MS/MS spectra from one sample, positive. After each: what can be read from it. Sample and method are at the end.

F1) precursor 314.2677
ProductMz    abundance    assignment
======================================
128.143      1.00         C8H18N+
168.139      0.14         C10H18NO+
109.101      0.11         C8H13+
186.149      0.07         C10H20NO2+
129.145      0.05
119.085      0.05         C9H11+
173.118      0.05         C9H17O3+
107.087      0.04
277.213      0.04
169.142      0.03
Call: The ion is C18H36NO3+. Confidence 0.99. tR 4.7 min.

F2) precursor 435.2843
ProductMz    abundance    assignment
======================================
139.050      1.00         C6H7N2O2+
435.284      0.49         C24H39N2O5+ (precursor)
121.040      0.16         C6H5N2O+
417.274      0.13         C24H37N2O4+ loss of H2O
140.053      0.06
125.096      0.05         C8H13O+
97.102       0.03
418.278      0.03
189.112      0.02
279.232      0.02
Call: The ion is C24H39N2O5+. Confidence 0.97. tR 5.3 min.

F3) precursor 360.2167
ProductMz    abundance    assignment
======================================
120.081      1.00         C8H10N+
166.086      0.25         C9H12NO2+
121.083      0.10
81.069       0.07         C6H9+
107.087      0.06
149.130      0.05
117.070      0.05         C9H9+
103.053      0.05         C8H7+
118.064      0.05         C8H8N+
195.101      0.04         C11H15O3+
Call: The ion is C21H30NO4+. Class: Carboxylic acids and derivatives. Confidence 0.98. tR 5.1 min.

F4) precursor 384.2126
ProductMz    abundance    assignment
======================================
338.208      1.00         C17H28N3O4+ loss of CH2O2
384.213      0.80         C18H30N3O6+ (precursor)
293.183      0.47
320.195      0.23         C17H26N3O3+ loss of CH2O2 + H2O
110.072      0.20         C5H8N3+
339.208      0.20
366.204      0.12
321.192      0.12
340.213      0.10
302.185      0.09
Call: Ion C18H30N3O6+, likely [M+H]+ of C18H29N3O6; structure open. Confidence 0.92. tR 2.4 min.

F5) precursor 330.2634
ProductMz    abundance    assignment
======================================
184.133      1.00         C10H18NO2+
166.122      0.54         C10H16NO+
144.138      0.27         C8H18NO+
182.154      0.17         C11H20NO+
202.144      0.15         C10H20NO3+
185.136      0.15
138.128      0.08         C9H16N+
167.125      0.06
200.164      0.06         C11H22NO2+
167.106      0.05         C10H15O2+
Call: Ion C18H36NO4+, likely [M+H]+ of C18H35NO4; structure open. Confidence 0.73. tR 4.4 min.

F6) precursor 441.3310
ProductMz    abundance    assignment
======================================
423.322      1.00         C24H43N2O4+ loss of H2O
130.086      0.71         C6H12NO2+
283.200      0.46         C15H27N2O3+
229.191      0.37         C12H25N2O2+
323.233      0.32         C18H31N2O3+
147.114      0.31
129.102      0.30         C6H13N2O+
166.159      0.25         C11H20N+
84.081       0.24         C5H10N+
405.308      0.21
Call: Ion formula probably C24H45N2O5+. Class: Carboxylic acids and derivatives. Confidence 0.69. tR 4.6 min.

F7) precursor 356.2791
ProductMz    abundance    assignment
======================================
170.154      1.00         C10H20NO+
168.175      0.37         C11H22N+
152.142      0.17         C10H18N+
142.157      0.14
320.261      0.14
295.225      0.13
125.097      0.13
338.268      0.13         C20H36NO3+ loss of H2O
220.134      0.12
144.137      0.11
Call: The ion is C20H38NO4+. Confidence 0.96. tR 4.3 min.

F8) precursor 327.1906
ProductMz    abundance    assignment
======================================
265.154      1.00         C14H21N2O3+ loss of C2H6O2
283.165      0.55         C14H23N2O4+ loss of C2H4O
327.190      0.38         C16H27N2O5+ (precursor)
247.142      0.16
265.188      0.13
309.181      0.11         C16H25N2O4+ loss of H2O
266.158      0.10
207.150      0.10         C12H19N2O+
237.158      0.07
247.181      0.06         C15H23N2O+ loss of CH4O4
Call: Ion C16H27N2O5+, likely [M+H]+ of C16H26N2O5; structure open. Confidence 0.78. tR 2.9 min.
Candidates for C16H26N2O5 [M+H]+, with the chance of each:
  21% COC(=O)CCCC(O)C(O)C=Cc1nc(C)n(C)c1C(C)O
  79% other

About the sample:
Source: Mus musculus
Instrument: impact
Run details: method: C18 RP-UHPLC, Bruker Maxis Impact, positive ESI; material: caecum tissue; extract: methanol-water (1:1); health: healthy
Title: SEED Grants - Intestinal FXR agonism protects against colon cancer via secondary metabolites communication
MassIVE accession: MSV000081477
